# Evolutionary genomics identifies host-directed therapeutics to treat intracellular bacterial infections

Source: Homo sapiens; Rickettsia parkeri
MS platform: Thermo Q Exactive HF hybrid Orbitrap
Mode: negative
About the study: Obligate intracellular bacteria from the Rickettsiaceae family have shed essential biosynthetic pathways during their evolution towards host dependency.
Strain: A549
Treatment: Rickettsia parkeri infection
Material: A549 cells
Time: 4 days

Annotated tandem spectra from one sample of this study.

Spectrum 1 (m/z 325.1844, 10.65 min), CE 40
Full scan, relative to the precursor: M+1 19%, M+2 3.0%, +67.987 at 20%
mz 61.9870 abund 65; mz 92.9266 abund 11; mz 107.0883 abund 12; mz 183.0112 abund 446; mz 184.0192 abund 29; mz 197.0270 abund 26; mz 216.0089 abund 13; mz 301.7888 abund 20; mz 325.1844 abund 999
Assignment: Ion formula C18H29O3S-; adduct and structure open. Class: Benzene and substituted derivatives. (p = 0.96).
Peaks: 183.0112 = C8H7O3S- | 197.0270 = C9H9O3S- | 325.1844 = C18H29O3S- precursor

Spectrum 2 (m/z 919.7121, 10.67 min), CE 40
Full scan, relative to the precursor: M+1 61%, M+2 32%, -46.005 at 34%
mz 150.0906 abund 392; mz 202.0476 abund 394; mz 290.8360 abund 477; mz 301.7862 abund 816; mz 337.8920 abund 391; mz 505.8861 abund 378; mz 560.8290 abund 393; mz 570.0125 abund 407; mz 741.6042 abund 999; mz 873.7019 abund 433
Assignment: Unassigned.

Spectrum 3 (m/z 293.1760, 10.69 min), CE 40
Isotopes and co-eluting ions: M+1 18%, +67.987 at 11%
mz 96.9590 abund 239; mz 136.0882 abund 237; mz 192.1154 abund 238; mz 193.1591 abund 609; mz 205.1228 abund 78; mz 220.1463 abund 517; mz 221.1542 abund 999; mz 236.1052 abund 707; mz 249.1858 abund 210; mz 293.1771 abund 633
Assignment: The ion is best explained as C17H25O4-.
Peaks: 136.0882 = C9H12O-• | 192.1154 = C12H16O2-• | 193.1591 = C13H21O- | 205.1228 = C13H17O2- (loss of C4H8O2) | 220.1463 = C14H20O2-• | 221.1542 = C14H21O2- (loss of C3H4O2) | 236.1052 = C13H16O4-• | 249.1858 = C16H25O2- (loss of CO2) | 293.1771 = C17H25O4- precursor

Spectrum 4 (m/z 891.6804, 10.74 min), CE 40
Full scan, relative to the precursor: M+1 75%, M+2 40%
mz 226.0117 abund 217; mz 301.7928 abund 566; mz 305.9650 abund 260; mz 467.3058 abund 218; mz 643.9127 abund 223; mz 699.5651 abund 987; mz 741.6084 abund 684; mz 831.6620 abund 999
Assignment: Unassigned.

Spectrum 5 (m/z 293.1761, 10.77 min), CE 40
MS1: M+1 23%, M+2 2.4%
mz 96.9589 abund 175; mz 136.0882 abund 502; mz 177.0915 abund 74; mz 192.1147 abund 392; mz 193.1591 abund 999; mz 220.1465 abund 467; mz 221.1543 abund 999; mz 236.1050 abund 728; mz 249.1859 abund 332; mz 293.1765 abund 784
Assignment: Level 4: C17H25O4-.
Peaks: 177.0915 = C11H13O2- | 192.1147 = C12H16O2-• | 193.1591 = C13H21O- | 220.1465 = C14H20O2-• | 221.1543 = C14H21O2- (loss of C3H4O2) | 236.1050 = C13H16O4-• | 249.1859 = C16H25O2- (loss of CO2) | 293.1765 = C17H25O4- precursor

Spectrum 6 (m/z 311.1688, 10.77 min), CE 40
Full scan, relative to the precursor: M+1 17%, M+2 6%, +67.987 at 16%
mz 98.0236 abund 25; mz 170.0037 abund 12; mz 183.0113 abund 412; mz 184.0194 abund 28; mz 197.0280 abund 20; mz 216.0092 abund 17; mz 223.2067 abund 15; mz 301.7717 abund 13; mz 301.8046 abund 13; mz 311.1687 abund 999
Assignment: Ion C17H27O3S-, likely [M-H]- of C17H28O3S; structure open. Class: Benzene and substituted derivatives. (p = 0.98).
Peaks: 183.0113 = C8H7O3S- | 197.0280 = C9H9O3S- | 311.1687 = C17H27O3S- precursor
Candidates for C17H28O3S [M-H]-, with the chance of each: 4-undecan-3-ylbenzenesulfonic acid, CCCCCCCCC(CC)c1ccc(S(=O)(=O)O)cc1: 0.13 | 4-undecan-6-ylbenzenesulfonic acid, CCCCCC(CCCCC)c1ccc(S(=O)(=O)O)cc1: 0.11 | C11-LAS, CCCCCCC(CCCC)c1ccc(S(=O)(=O)O)cc1: 0.07 | 4-undecan-2-ylbenzenesulfonic acid, CCCCCCCCCC(C)c1ccc(S(=O)(=O)O)cc1: 0.07 | none of these: 0.62

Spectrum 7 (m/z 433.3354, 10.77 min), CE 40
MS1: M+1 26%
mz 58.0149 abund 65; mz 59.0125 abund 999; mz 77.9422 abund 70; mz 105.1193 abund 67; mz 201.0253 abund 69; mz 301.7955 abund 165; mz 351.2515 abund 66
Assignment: Unknown.

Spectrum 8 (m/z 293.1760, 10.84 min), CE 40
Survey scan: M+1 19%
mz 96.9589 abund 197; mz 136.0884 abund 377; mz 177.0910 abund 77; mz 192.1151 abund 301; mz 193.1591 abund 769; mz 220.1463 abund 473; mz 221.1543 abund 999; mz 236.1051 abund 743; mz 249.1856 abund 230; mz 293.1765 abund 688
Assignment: Level 4: C17H25O4-.
Peaks: 136.0884 = C9H12O-• | 177.0910 = C11H13O2- | 192.1151 = C12H16O2-• | 193.1591 = C13H21O- | 220.1463 = C14H20O2-• | 221.1543 = C14H21O2- (loss of C3H4O2) | 236.1051 = C13H16O4-• | 249.1856 = C16H25O2- (loss of CO2) | 293.1765 = C17H25O4- precursor

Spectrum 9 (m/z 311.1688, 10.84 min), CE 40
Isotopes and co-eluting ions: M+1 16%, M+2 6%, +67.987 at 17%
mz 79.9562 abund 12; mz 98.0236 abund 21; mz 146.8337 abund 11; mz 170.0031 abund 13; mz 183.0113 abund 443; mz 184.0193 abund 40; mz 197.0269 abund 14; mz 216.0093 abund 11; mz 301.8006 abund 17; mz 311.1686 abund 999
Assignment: Ion C17H27O3S-, likely [M-H]- of C17H28O3S; structure open. Class: Benzene and substituted derivatives. (p = 0.98).
Peaks: 183.0113 = C8H7O3S- | 311.1686 = C17H27O3S- precursor
Candidates for C17H28O3S [M-H]-, with the chance of each: 4-undecan-3-ylbenzenesulfonic acid, CCCCCCCCC(CC)c1ccc(S(=O)(=O)O)cc1: 0.13 | 4-undecan-6-ylbenzenesulfonic acid, CCCCCC(CCCCC)c1ccc(S(=O)(=O)O)cc1: 0.11 | C11-LAS, CCCCCCC(CCCC)c1ccc(S(=O)(=O)O)cc1: 0.07 | 4-undecan-2-ylbenzenesulfonic acid, CCCCCCCCCC(C)c1ccc(S(=O)(=O)O)cc1: 0.07 | none of these: 0.62

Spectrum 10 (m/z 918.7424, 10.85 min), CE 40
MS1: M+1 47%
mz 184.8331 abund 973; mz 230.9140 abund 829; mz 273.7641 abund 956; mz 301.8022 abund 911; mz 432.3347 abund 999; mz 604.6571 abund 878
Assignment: No annotation.

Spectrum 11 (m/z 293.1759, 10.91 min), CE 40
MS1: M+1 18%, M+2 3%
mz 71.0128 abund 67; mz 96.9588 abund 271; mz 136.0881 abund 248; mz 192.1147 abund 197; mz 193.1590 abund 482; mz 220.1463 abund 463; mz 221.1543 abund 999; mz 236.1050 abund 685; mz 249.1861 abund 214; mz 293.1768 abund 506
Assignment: Precursor ion composition C17H25O4-; no structure assigned.
Peaks: 71.0128 = C3H3O2- | 192.1147 = C12H16O2-• | 193.1590 = C13H21O- | 220.1463 = C14H20O2-• | 221.1543 = C14H21O2- (loss of C3H4O2) | 236.1050 = C13H16O4-• | 249.1861 = C16H25O2- (loss of CO2) | 293.1768 = C17H25O4- precursor

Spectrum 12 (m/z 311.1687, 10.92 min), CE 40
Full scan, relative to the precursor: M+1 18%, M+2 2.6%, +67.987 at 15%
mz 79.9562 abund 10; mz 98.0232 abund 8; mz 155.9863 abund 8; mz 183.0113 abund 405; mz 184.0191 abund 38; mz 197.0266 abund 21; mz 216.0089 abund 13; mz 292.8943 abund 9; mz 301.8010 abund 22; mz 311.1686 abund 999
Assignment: Ion C17H27O3S-, likely [M-H]- of C17H28O3S; structure open. Class: Benzene and substituted derivatives. (p = 0.98).
Peaks: 183.0113 = C8H7O3S- | 197.0266 = C9H9O3S- | 311.1686 = C17H27O3S- precursor
Candidates for C17H28O3S [M-H]-, with the chance of each: 4-undecan-3-ylbenzenesulfonic acid, CCCCCCCCC(CC)c1ccc(S(=O)(=O)O)cc1: 0.13 | 4-undecan-6-ylbenzenesulfonic acid, CCCCCC(CCCCC)c1ccc(S(=O)(=O)O)cc1: 0.11 | C11-LAS, CCCCCCC(CCCC)c1ccc(S(=O)(=O)O)cc1: 0.07 | 4-undecan-2-ylbenzenesulfonic acid, CCCCCCCCCC(C)c1ccc(S(=O)(=O)O)cc1: 0.07 | none of these: 0.62

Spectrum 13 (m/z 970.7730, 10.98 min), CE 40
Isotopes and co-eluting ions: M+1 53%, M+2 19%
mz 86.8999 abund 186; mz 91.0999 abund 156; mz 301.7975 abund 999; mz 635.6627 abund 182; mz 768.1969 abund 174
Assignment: Unknown.

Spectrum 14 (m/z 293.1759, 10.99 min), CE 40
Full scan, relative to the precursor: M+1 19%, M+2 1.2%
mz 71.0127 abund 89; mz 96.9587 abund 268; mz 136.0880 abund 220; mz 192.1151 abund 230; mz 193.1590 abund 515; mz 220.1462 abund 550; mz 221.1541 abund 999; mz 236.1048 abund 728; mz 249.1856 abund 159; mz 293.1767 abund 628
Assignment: The ion is best explained as C17H25O4-.
Peaks: 192.1151 = C12H16O2-• | 193.1590 = C13H21O- | 220.1462 = C14H20O2-• | 221.1541 = C14H21O2- (loss of C3H4O2) | 236.1048 = C13H16O4-• | 249.1856 = C16H25O2- (loss of CO2) | 293.1767 = C17H25O4- precursor

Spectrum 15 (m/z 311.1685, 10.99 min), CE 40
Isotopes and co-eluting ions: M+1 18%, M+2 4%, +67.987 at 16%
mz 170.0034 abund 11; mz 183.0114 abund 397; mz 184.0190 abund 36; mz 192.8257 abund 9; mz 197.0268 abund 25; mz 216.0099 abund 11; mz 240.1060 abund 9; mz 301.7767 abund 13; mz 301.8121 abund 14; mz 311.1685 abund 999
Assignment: Ion C17H27O3S-, likely [M-H]- of C17H28O3S; structure open. Class: Benzene and substituted derivatives. (p = 0.98).
Peaks: 183.0114 = C8H7O3S- | 197.0268 = C9H9O3S- | 311.1685 = C17H27O3S- precursor
Candidates for C17H28O3S [M-H]-, with the chance of each: 4-undecan-3-ylbenzenesulfonic acid, CCCCCCCCC(CC)c1ccc(S(=O)(=O)O)cc1: 0.13 | 4-undecan-6-ylbenzenesulfonic acid, CCCCCC(CCCCC)c1ccc(S(=O)(=O)O)cc1: 0.11 | C11-LAS, CCCCCCC(CCCC)c1ccc(S(=O)(=O)O)cc1: 0.07 | 4-undecan-2-ylbenzenesulfonic acid, CCCCCCCCCC(C)c1ccc(S(=O)(=O)O)cc1: 0.07 | none of these: 0.62

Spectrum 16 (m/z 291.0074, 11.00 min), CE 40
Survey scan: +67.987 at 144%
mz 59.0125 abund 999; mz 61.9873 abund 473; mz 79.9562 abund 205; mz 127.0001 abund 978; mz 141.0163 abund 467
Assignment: Not annotated.

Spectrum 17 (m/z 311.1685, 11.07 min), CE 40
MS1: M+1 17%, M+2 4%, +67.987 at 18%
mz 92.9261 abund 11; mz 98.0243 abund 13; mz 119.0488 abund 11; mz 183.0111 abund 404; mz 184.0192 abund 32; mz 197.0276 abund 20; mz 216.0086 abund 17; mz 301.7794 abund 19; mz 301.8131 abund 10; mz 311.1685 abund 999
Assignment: Ion C17H27O3S-, likely [M-H]- of C17H28O3S; structure open. Class: Benzene and substituted derivatives. (p = 0.98).
Peaks: 183.0111 = C8H7O3S- | 197.0276 = C9H9O3S- | 311.1685 = C17H27O3S- precursor
Candidates for C17H28O3S [M-H]-, with the chance of each: 4-undecan-3-ylbenzenesulfonic acid, CCCCCCCCC(CC)c1ccc(S(=O)(=O)O)cc1: 0.13 | 4-undecan-6-ylbenzenesulfonic acid, CCCCCC(CCCCC)c1ccc(S(=O)(=O)O)cc1: 0.11 | C11-LAS, CCCCCCC(CCCC)c1ccc(S(=O)(=O)O)cc1: 0.07 | 4-undecan-2-ylbenzenesulfonic acid, CCCCCCCCCC(C)c1ccc(S(=O)(=O)O)cc1: 0.07 | none of these: 0.62

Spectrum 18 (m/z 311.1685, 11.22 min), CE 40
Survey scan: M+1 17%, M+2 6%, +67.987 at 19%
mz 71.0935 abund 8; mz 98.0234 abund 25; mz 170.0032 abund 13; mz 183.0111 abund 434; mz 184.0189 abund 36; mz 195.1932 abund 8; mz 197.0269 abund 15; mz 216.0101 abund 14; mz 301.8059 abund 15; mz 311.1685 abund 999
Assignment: Ion C17H27O3S-, likely [M-H]- of C17H28O3S; structure open. Class: Benzene and substituted derivatives. (p = 0.98).
Peaks: 183.0111 = C8H7O3S- | 311.1685 = C17H27O3S- precursor
Candidates for C17H28O3S [M-H]-, with the chance of each: 4-undecan-3-ylbenzenesulfonic acid, CCCCCCCCC(CC)c1ccc(S(=O)(=O)O)cc1: 0.13 | 4-undecan-6-ylbenzenesulfonic acid, CCCCCC(CCCCC)c1ccc(S(=O)(=O)O)cc1: 0.11 | C11-LAS, CCCCCCC(CCCC)c1ccc(S(=O)(=O)O)cc1: 0.07 | 4-undecan-2-ylbenzenesulfonic acid, CCCCCCCCCC(C)c1ccc(S(=O)(=O)O)cc1: 0.07 | none of these: 0.62

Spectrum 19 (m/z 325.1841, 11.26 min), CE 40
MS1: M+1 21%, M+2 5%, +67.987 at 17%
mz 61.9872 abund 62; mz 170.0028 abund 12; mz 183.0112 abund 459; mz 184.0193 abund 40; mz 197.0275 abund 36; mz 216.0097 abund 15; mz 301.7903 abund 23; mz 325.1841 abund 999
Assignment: Ion formula C18H29O3S-; adduct and structure open. Class: Benzene and substituted derivatives. (p = 1.00).
Peaks: 183.0112 = C8H7O3S- | 197.0275 = C9H9O3S- | 325.1841 = C18H29O3S- precursor

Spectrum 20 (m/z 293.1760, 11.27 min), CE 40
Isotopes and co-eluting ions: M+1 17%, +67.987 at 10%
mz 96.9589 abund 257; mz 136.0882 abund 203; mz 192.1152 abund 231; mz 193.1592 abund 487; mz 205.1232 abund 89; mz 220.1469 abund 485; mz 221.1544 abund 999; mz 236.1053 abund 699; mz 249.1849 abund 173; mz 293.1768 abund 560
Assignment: The ion is best explained as C17H25O4-.
Peaks: 136.0882 = C9H12O-• | 192.1152 = C12H16O2-• | 193.1592 = C13H21O- | 205.1232 = C13H17O2- (loss of C4H8O2) | 220.1469 = C14H20O2-• | 221.1544 = C14H21O2- (loss of C3H4O2) | 236.1053 = C13H16O4-• | 249.1849 = C16H25O2- (loss of CO2) | 293.1768 = C17H25O4- precursor

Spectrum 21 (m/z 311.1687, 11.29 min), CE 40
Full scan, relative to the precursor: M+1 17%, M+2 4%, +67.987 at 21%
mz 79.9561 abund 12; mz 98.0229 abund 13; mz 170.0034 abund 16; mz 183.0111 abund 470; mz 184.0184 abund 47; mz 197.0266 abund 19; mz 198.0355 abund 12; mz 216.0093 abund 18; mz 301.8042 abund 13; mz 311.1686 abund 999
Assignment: Ion C17H27O3S-, likely [M-H]- of C17H28O3S; structure open. Class: Benzene and substituted derivatives. (p = 0.99).
Peaks: 183.0111 = C8H7O3S- | 311.1686 = C17H27O3S- precursor
Candidates for C17H28O3S [M-H]-, with the chance of each: 4-undecan-3-ylbenzenesulfonic acid, CCCCCCCCC(CC)c1ccc(S(=O)(=O)O)cc1: 0.13 | 4-undecan-6-ylbenzenesulfonic acid, CCCCCC(CCCCC)c1ccc(S(=O)(=O)O)cc1: 0.11 | C11-LAS, CCCCCCC(CCCC)c1ccc(S(=O)(=O)O)cc1: 0.07 | 4-undecan-2-ylbenzenesulfonic acid, CCCCCCCCCC(C)c1ccc(S(=O)(=O)O)cc1: 0.07 | none of these: 0.62

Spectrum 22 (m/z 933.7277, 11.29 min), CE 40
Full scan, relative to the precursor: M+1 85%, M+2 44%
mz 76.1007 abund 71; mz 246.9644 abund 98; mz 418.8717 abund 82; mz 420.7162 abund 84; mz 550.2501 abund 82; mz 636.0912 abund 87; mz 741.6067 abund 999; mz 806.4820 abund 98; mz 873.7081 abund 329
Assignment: No annotation.

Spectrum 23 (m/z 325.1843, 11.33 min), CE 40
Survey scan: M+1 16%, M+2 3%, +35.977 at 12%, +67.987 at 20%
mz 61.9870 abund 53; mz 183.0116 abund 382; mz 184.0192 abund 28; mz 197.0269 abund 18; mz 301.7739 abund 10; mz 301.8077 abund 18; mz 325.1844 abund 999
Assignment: Ion formula C18H29O3S-; adduct and structure open. Class: Benzene and substituted derivatives. (p = 1.00).
Peaks: 183.0116 = C8H7O3S- | 197.0269 = C9H9O3S- | 325.1844 = C18H29O3S- precursor

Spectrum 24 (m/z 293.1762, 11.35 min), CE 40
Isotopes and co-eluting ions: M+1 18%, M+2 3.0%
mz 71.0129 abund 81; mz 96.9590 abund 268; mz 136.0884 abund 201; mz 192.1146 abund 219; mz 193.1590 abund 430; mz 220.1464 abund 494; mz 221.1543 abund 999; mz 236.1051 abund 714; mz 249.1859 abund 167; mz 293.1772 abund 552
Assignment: Formula only (level 4): ion C17H25O4-; adduct uncertain.
Peaks: 71.0129 = C3H3O2- | 136.0884 = C9H12O-• | 192.1146 = C12H16O2-• | 193.1590 = C13H21O- | 220.1464 = C14H20O2-• | 221.1543 = C14H21O2- (loss of C3H4O2) | 236.1051 = C13H16O4-• | 249.1859 = C16H25O2- (loss of CO2) | 293.1772 = C17H25O4- precursor

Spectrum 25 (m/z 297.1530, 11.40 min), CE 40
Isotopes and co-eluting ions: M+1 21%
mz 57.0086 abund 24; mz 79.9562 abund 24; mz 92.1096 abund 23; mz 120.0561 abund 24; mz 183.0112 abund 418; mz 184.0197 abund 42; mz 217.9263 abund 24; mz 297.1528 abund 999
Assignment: Ion C16H25O3S-, likely [M-H]- of C16H26O3S; structure open. Class: Benzene and substituted derivatives. (p = 0.98).
Peaks: 183.0112 = C8H7O3S- | 184.0197 = C8H8O3S-• | 297.1528 = C16H25O3S- precursor
Candidates for C16H26O3S [M-H]-, with the chance of each: 4-decan-3-ylbenzenesulfonic acid, CCCCCCCC(CC)c1ccc(S(=O)(=O)O)cc1: 0.18 | 4-decan-2-ylbenzenesulfonic acid, CCCCCCCCC(C)c1ccc(S(=O)(=O)O)cc1: 0.07 | 4-decylbenzenesulfonic acid, CCCCCCCCCCc1ccc(S(=O)(=O)O)cc1: 0.05 | 4-decan-5-ylbenzenesulfonic acid, CCCCCC(CCCC)c1ccc(S(=O)(=O)O)cc1: 0.04 | C10-LAS, CCCCCCC(CCC)c1ccc(S(=O)(=O)O)cc1: 0.04 | none of these: 0.62

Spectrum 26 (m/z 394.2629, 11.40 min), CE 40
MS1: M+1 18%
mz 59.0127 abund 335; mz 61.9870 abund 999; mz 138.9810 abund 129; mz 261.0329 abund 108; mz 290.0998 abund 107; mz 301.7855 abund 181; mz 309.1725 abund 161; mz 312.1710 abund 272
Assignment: Unassigned.

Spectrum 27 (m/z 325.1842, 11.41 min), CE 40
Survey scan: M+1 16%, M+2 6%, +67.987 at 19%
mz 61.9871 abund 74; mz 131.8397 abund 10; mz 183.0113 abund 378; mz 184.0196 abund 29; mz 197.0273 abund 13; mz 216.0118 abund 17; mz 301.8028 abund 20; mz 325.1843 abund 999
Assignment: Ion formula C18H29O3S-; adduct and structure open. Class: Benzene and substituted derivatives. (p = 1.00).
Peaks: 183.0113 = C8H7O3S- | 325.1843 = C18H29O3S- precursor

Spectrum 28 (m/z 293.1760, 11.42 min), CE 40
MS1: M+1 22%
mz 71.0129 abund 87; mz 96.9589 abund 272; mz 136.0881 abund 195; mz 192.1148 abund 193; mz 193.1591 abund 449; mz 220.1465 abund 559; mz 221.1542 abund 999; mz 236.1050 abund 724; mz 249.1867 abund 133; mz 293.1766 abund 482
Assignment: Level 4: C17H25O4-.
Peaks: 71.0129 = C3H3O2- | 192.1148 = C12H16O2-• | 193.1591 = C13H21O- | 220.1465 = C14H20O2-• | 221.1542 = C14H21O2- (loss of C3H4O2) | 236.1050 = C13H16O4-• | 293.1766 = C17H25O4- precursor

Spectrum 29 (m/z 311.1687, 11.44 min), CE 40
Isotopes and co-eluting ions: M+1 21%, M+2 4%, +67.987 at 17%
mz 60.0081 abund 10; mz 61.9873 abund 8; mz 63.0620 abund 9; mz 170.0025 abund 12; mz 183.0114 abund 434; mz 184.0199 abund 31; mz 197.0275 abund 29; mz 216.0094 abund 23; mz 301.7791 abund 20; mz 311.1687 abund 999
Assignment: Ion C17H27O3S-, likely [M-H]- of C17H28O3S; structure open. Class: Benzene and substituted derivatives. (p = 0.98).
Peaks: 183.0114 = C8H7O3S- | 197.0275 = C9H9O3S- | 311.1687 = C17H27O3S- precursor
Candidates for C17H28O3S [M-H]-, with the chance of each: 4-undecan-3-ylbenzenesulfonic acid, CCCCCCCCC(CC)c1ccc(S(=O)(=O)O)cc1: 0.13 | 4-undecan-6-ylbenzenesulfonic acid, CCCCCC(CCCCC)c1ccc(S(=O)(=O)O)cc1: 0.11 | C11-LAS, CCCCCCC(CCCC)c1ccc(S(=O)(=O)O)cc1: 0.07 | 4-undecan-2-ylbenzenesulfonic acid, CCCCCCCCCC(C)c1ccc(S(=O)(=O)O)cc1: 0.07 | none of these: 0.62

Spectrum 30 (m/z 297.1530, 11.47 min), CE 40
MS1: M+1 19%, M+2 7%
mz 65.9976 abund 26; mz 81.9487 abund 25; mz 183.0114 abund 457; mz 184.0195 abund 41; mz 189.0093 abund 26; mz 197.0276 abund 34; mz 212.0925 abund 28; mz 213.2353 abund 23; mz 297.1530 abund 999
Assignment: Ion C16H25O3S-, likely [M-H]- of C16H26O3S; structure open. Class: Benzene and substituted derivatives. (p = 0.97).
Peaks: 183.0114 = C8H7O3S- | 197.0276 = C9H9O3S- | 297.1530 = C16H25O3S- precursor
Candidates for C16H26O3S [M-H]-, with the chance of each: 4-decan-3-ylbenzenesulfonic acid, CCCCCCCC(CC)c1ccc(S(=O)(=O)O)cc1: 0.18 | 4-decan-2-ylbenzenesulfonic acid, CCCCCCCCC(C)c1ccc(S(=O)(=O)O)cc1: 0.07 | 4-decylbenzenesulfonic acid, CCCCCCCCCCc1ccc(S(=O)(=O)O)cc1: 0.05 | 4-decan-5-ylbenzenesulfonic acid, CCCCCC(CCCC)c1ccc(S(=O)(=O)O)cc1: 0.04 | C10-LAS, CCCCCCC(CCC)c1ccc(S(=O)(=O)O)cc1: 0.04 | none of these: 0.62

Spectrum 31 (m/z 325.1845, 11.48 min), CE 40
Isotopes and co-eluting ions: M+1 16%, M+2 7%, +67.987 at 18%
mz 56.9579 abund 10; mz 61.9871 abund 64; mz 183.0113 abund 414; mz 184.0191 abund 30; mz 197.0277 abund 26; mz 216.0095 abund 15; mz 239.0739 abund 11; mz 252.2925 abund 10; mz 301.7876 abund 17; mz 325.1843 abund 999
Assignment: Ion formula C18H29O3S-; adduct and structure open. Class: Benzene and substituted derivatives. (p = 1.00).
Peaks: 183.0113 = C8H7O3S- | 197.0277 = C9H9O3S- | 325.1843 = C18H29O3S- precursor

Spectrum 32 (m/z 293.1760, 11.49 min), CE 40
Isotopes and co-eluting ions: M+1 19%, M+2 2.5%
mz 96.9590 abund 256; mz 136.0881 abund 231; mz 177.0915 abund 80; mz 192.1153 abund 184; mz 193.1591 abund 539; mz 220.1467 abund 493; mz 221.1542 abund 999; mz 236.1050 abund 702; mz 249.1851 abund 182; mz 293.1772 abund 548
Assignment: The ion is best explained as C17H25O4-.
Peaks: 177.0915 = C11H13O2- | 192.1153 = C12H16O2-• | 193.1591 = C13H21O- | 220.1467 = C14H20O2-• | 221.1542 = C14H21O2- (loss of C3H4O2) | 236.1050 = C13H16O4-• | 249.1851 = C16H25O2- (loss of CO2) | 293.1772 = C17H25O4- precursor

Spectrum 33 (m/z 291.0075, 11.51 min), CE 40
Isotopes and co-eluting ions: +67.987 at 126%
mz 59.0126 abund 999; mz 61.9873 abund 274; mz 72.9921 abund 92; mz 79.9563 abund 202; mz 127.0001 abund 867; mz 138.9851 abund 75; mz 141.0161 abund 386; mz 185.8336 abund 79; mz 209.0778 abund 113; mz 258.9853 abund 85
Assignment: Unassigned.

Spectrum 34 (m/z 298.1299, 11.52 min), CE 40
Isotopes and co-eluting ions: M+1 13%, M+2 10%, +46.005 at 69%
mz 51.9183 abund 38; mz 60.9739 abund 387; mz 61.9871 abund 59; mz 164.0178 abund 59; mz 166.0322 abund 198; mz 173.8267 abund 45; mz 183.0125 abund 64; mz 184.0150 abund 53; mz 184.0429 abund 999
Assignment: Not annotated.

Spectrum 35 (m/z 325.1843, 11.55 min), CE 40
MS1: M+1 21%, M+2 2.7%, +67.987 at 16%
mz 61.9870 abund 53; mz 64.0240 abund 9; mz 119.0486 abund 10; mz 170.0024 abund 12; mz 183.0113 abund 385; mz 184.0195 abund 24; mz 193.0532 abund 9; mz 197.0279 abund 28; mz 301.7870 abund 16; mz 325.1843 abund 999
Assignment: Ion formula C18H29O3S-; adduct and structure open. Class: Benzene and substituted derivatives. (p = 1.00).
Peaks: 183.0113 = C8H7O3S- | 197.0279 = C9H9O3S- | 325.1843 = C18H29O3S- precursor

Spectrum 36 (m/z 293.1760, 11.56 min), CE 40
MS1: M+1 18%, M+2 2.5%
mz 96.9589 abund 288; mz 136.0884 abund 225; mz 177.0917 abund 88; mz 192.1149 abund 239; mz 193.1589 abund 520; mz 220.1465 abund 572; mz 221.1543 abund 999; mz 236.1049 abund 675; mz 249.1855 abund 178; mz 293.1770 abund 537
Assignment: Level 4: C17H25O4-.
Peaks: 136.0884 = C9H12O-• | 177.0917 = C11H13O2- | 192.1149 = C12H16O2-• | 193.1589 = C13H21O- | 220.1465 = C14H20O2-• | 221.1543 = C14H21O2- (loss of C3H4O2) | 236.1049 = C13H16O4-• | 249.1855 = C16H25O2- (loss of CO2) | 293.1770 = C17H25O4- precursor

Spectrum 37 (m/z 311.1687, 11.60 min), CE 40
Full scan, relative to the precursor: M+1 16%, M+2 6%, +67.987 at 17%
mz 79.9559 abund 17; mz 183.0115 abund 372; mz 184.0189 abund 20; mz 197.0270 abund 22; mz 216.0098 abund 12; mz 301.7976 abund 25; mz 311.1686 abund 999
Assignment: Ion C17H27O3S-, likely [M-H]- of C17H28O3S; structure open. Class: Benzene and substituted derivatives. (p = 0.99).
Peaks: 183.0115 = C8H7O3S- | 197.0270 = C9H9O3S- | 311.1686 = C17H27O3S- precursor
Candidates for C17H28O3S [M-H]-, with the chance of each: 4-undecan-3-ylbenzenesulfonic acid, CCCCCCCCC(CC)c1ccc(S(=O)(=O)O)cc1: 0.13 | 4-undecan-6-ylbenzenesulfonic acid, CCCCCC(CCCCC)c1ccc(S(=O)(=O)O)cc1: 0.11 | C11-LAS, CCCCCCC(CCCC)c1ccc(S(=O)(=O)O)cc1: 0.07 | 4-undecan-2-ylbenzenesulfonic acid, CCCCCCCCCC(C)c1ccc(S(=O)(=O)O)cc1: 0.07 | none of these: 0.62

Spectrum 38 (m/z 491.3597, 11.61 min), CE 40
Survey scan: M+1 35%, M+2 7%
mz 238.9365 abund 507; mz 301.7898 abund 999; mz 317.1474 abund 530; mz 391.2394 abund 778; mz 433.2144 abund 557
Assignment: No annotation.
